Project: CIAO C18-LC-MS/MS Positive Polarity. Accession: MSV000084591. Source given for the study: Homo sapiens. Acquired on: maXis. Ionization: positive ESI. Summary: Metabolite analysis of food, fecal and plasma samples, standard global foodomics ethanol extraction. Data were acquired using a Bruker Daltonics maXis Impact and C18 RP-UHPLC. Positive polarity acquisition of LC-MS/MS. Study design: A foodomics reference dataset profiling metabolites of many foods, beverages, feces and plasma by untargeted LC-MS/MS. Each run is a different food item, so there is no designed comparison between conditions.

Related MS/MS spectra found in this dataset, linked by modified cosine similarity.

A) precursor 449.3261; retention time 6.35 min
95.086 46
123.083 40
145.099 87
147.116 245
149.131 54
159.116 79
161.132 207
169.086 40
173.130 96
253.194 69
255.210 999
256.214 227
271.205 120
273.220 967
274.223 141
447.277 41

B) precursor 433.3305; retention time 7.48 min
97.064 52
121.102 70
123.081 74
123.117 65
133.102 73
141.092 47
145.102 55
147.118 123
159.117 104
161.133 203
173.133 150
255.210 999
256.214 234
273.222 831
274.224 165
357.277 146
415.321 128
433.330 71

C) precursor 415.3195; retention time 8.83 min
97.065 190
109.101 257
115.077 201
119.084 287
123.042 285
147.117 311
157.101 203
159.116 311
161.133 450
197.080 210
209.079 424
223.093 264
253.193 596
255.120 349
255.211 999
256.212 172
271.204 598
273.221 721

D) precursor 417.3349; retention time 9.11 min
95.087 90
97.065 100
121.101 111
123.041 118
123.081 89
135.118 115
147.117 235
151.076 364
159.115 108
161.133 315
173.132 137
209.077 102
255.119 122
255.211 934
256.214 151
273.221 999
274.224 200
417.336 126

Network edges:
B - D: 15.996 (+O)
A - D: 31.991 (+O2)
D - C: 2.015 (+H2)

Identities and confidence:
D: C27H44O3, [M+H]+: Tigogenin or an isomer (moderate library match). CC1CCC2(OC1)OC1CC3C4CCC5CC(O)CCC5(C)C4CCC3(C)C1C2C. Compound class: Lipids and lipid-like molecules > Prenol lipids.
B: Fragments: 273.222 C19H29O+, 255.210 C19H27+, 173.133 C13H17+, 161.133 C12H17+. Likely formula C27H44O4 ([M+H]+, ion C27H45O4+). Confidence 0.97.
A: Ion formula probably C27H45O5+. This ion alone may not settle the call. Confidence 0.84.
C: Composition C27H43O3+; not identified further.
